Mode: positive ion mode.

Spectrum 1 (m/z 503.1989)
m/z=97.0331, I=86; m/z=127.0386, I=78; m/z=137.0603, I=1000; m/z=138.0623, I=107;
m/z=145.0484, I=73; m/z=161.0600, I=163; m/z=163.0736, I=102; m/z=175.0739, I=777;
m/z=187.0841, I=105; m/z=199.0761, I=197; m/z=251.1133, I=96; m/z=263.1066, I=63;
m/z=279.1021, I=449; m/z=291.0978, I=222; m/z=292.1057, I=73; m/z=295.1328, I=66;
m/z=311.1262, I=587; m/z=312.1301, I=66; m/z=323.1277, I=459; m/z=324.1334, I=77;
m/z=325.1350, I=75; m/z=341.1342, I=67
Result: Composition C26H31O10+; not identified further. Retention time: 4.9 min.
Assigned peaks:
  127.0386 = C6H7O3+
  137.0603 = C8H9O2+
  161.0600 = C10H9O2+
  199.0761 = C13H11O2+
  251.1133 = C10H19O7+
  263.1066 = C18H15O2+
  279.1021 = C18H15O3+
  295.1328 = C19H19O3+
  311.1262 = C19H19O4+ loss of C7H12O6
  323.1277 = C20H19O4+ loss of C6H12O6

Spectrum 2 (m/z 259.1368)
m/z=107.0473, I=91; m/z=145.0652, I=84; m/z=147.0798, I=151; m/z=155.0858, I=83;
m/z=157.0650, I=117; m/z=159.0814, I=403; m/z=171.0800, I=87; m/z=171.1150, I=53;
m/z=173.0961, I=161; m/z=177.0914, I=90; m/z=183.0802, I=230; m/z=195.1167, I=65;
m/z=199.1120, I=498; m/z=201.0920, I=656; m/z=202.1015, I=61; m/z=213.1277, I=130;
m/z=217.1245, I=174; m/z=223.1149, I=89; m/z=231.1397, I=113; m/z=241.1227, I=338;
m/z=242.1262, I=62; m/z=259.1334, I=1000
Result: Composition C16H19O3+; not identified further. Retention time: 4.9 min.
Assigned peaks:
  145.0652 = C10H9O+ loss of C6H10O2
  147.0798 = C10H11O+ loss of C6H8O2
  155.0858 = C12H11+ loss of C4H8O3
  157.0650 = C11H9O+ loss of C5H10O2
  159.0814 = C11H11O+ loss of C5H8O2
  171.0800 = C12H11O+ loss of C4H8O2
  173.0961 = C12H13O+ loss of C4H6O2
  177.0914 = C11H13O2+ loss of C5H6O
  183.0802 = C13H11O+ loss of C3H8O2
  195.1167 = C15H15+ loss of CH2O2 + H2O
  199.1120 = C14H15O+ loss of C2H4O2
  201.0920 = C13H13O2+ loss of C3H6O
  213.1277 = C15H17O+ loss of CH2O2
  217.1245 = C14H17O2+ loss of C2H2O
  231.1397 = C15H19O2+ loss of CO
  241.1227 = C16H17O2+ loss of H2O
  259.1334 = C16H19O3+ precursor

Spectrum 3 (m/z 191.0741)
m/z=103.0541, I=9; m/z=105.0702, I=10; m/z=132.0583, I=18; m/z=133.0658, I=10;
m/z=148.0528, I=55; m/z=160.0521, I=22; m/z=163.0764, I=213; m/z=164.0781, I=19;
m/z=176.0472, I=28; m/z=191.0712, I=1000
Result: Composition C11H11O3+; not identified further. Retention time: 5.3 min.
Assigned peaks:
  103.0541 = C8H7+ loss of C3H4O3
  105.0702 = C8H9+ loss of C3H2O3
  133.0658 = C9H9O+ loss of C2H2O2
  163.0764 = C10H11O2+ loss of CO
  191.0712 = C11H11O3+ precursor

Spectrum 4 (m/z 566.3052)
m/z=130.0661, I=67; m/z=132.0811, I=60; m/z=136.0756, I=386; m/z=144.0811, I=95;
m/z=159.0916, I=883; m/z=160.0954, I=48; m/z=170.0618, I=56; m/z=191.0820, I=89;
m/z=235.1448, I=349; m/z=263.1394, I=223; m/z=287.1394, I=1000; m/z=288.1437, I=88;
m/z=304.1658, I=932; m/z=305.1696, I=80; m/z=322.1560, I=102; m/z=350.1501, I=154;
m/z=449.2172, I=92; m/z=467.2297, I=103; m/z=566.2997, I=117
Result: Ion C30H40N5O6+, likely [M+H]+ of C30H39N5O6; structure open. Retention time: 5.8 min.
Possible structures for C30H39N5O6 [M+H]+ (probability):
  0.19 CC(C)C(N)C(=O)NC(Cc1ccc(O)cc1)C(=O)NC(Cc1c[nH]c2ccccc12)C(=O)NC(C(=O)O)C(C)C (in silico)
  0.81 none of these
Assigned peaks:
  130.0661 = C9H8N+
  132.0811 = C9H10N+
  136.0756 = C8H10NO+
  144.0811 = C10H10N+
  159.0916 = C10H11N2+
  170.0618 = C11H8NO+
  191.0820 = C10H11N2O2+
  235.1448 = C13H19N2O2+
  263.1394 = C14H19N2O3+
  287.1394 = C16H19N2O3+
  304.1658 = C16H22N3O3+
  322.1560 = C19H20N3O2+
  350.1501 = C20H20N3O3+
  449.2172 = C25H29N4O4+ loss of C5H11NO2
  467.2297 = C25H31N4O5+ loss of C5H9NO
  566.2997 = C30H40N5O6+ precursor

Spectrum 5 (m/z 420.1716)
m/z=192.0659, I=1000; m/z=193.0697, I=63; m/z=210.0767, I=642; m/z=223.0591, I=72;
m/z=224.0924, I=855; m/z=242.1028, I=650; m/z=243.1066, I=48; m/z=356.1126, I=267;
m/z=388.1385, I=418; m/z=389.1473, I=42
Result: Ion C21H26NO8+, likely [M+H]+ of C21H25NO8; structure open. Class: Benzene and substituted derivatives. Retention time: 5.8 min.
Possible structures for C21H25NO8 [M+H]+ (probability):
  0.11 COC(=O)C1=C(C)N=C(C)C(C(=O)OC)C1c1cc(C(=O)OC)c(OC)cc1OC
  0.89 none of these
Assigned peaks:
  192.0659 = C10H10NO3+
  210.0767 = C10H12NO4+
  223.0591 = C11H11O5+ loss of C10H15NO3
  224.0924 = C11H14NO4+ loss of C10H12O4
  242.1028 = C11H16NO5+ loss of C10H10O3
  356.1126 = C19H18NO6+ loss of C2H8O2
  388.1385 = C20H22NO7+ loss of CH4O

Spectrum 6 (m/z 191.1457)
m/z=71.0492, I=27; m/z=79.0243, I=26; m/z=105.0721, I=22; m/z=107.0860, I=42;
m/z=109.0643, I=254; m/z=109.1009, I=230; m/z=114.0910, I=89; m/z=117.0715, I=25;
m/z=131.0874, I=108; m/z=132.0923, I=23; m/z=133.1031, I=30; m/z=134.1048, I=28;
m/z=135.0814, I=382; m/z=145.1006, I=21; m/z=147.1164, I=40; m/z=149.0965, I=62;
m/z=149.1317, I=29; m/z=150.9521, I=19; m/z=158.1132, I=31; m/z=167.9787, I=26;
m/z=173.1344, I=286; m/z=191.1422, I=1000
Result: Composition C13H19O+; not identified further. Retention time: 6.0 min.
Possible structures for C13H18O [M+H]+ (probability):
  0.23 4-(2,6,6-trimethylcyclohex-2-en-1-ylidene)but-3-en-2-one, CC(=O)C=C=C1C(C)=CCCC1(C)C
  0.08 4-(6,6-dimethyl-2-bicyclo[3.1.1]hept-2-enyl)but-3-en-2-one, CC(=O)C=CC1=CCC2CC1C2(C)C
  0.69 none of these
Assigned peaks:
  71.0492 = C4H7O+ loss of C9H12
  107.0860 = C8H11+ loss of C5H8O
  109.0643 = C7H9O+ loss of C6H10
  109.1009 = C8H13+ loss of C5H6O
  135.0814 = C9H11O+ loss of C4H8
  145.1006 = C11H13+ loss of C2H6O
  147.1164 = C11H15+ loss of C2H4O
  149.0965 = C10H13O+ loss of C3H6
  149.1317 = C11H17+ loss of C2H2O
  191.1422 = C13H19O+ precursor

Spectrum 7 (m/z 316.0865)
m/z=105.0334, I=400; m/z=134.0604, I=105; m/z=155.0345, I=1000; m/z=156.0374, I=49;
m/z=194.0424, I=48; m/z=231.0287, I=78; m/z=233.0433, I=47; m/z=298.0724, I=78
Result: Ion C16H14NO6+, likely [M+H]+ of C16H13NO6; structure open. Retention time: 6.1 min.
Assigned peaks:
  105.0334 = C7H5O+
  134.0604 = C8H8NO+ loss of C8H6O5
  155.0345 = C7H7O4+ loss of C9H7NO2
  231.0287 = C12H7O5+ loss of C4H7NO
  233.0433 = C12H9O5+ loss of C4H5NO
  298.0724 = C16H12NO5+ loss of H2O

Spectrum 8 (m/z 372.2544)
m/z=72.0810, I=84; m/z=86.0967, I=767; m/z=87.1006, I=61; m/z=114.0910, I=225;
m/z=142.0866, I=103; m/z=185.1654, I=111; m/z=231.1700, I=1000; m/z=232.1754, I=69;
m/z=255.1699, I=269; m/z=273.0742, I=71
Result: Ion C18H34N3O5+, likely [M+H]+ of C18H33N3O5; structure open. Retention time: 6.2 min.
Assigned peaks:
  72.0810 = C4H10N+
  86.0967 = C5H12N+
  114.0910 = C6H12NO+
  142.0866 = C7H12NO2+
  185.1654 = C10H21N2O+ loss of C8H13NO4
  231.1700 = C11H23N2O3+ loss of C7H11NO2
  255.1699 = C13H23N2O3+ loss of C5H11NO2

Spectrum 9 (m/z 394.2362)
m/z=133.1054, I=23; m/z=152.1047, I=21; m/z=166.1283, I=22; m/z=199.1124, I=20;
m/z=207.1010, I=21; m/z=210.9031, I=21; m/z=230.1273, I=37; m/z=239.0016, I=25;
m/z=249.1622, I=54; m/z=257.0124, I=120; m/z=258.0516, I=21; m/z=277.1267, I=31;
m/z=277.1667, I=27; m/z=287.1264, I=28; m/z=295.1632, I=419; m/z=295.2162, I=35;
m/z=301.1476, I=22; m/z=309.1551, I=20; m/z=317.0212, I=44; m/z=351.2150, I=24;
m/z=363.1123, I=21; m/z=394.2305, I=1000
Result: Ion C18H33N3NaO5+, likely [M+Na]+ of C18H33N3O5; structure open. This ion alone may not settle the call. Retention time: 6.2 min.
Assigned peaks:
  152.1047 = C7H15NNaO+
  199.1124 = C14H15O+ loss of C4H18N3NaO4
  230.1273 = C11H17N3NaO+ loss of C7H16O4
  295.1632 = C13H24N2NaO4+ loss of C5H9NO
  394.2305 = C18H33N3NaO5+ precursor

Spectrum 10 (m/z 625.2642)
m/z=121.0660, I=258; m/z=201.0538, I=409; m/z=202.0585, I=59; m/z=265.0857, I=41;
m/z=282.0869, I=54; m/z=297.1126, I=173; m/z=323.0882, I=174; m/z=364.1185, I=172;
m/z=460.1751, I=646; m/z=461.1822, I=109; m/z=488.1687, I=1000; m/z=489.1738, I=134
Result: Ion C36H37N2O8+, likely [M+H]+ of C36H36N2O8; structure open. Retention time: 6.4 min.
Possible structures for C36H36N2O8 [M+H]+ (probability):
  0.11 Cannabisin D, COc1cc(C2c3cc(O)c(OC)cc3C=C(C(=O)NCCc3ccc(O)cc3)C2C(=O)NCCc2ccc(O)cc2)ccc1O
  0.05 COc1cc(C2c3cc(O)c(OC)cc3C(=CC(=O)NCCc3ccc(O)cc3)C2C(=O)NCCc2ccc(O)cc2)ccc1O
  0.03 Grossamide or its isomer, COc1cc(C2Oc3c(OC)cc(C=CC(=O)NCCc4ccc(O)cc4)cc3C2C(=O)NCCc2ccc(O)cc2)ccc1O
  0.03 COc1cc(C=C(C(=O)NCCc2ccc(O)cc2)C(=Cc2ccc(O)c(OC)c2)C(=O)NCCc2ccc(O)cc2)ccc1O
  0.78 none of these
Assigned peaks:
  121.0660 = C8H9O+
  201.0538 = C12H9O3+
  265.0857 = C17H13O3+
  297.1126 = C18H17O4+
  364.1185 = C21H18NO5+
  460.1751 = C27H26NO6+ loss of C9H11NO2
  488.1687 = C28H26NO7+ loss of C8H11NO

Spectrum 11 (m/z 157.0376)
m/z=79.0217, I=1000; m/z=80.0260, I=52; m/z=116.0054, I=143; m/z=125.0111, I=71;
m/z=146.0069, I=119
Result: Composition C4H13O2S2+; not identified further. Retention time: 6.6 min.
Assigned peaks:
  79.0217 = C2H7OS+ loss of C2H6OS

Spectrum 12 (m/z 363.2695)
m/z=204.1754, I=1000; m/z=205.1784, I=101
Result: Ion C21H35N2O3+, likely [M+H]+ of C21H34N2O3; structure open. Retention time: 6.8 min.
Possible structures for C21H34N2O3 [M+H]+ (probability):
  0.12 CCCCCCNC(Cc1ccccc1)C(=O)NC(CC(C)C)C(=O)O (in silico)
  0.88 none of these
Assigned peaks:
  204.1754 = C14H22N+ loss of C7H13NO3

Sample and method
Mass spectrometer: Maxis II HD Bruker q-TOF
Preparation in this study: Natural product library plate 15 injected at 5 or 10 uL; Bruker Maxis II HD q-TOF, data-dependent MS/MS with varied filtering windows.
Material: NIH natural products library plate 15
Method: filtering window 2 Da
Title: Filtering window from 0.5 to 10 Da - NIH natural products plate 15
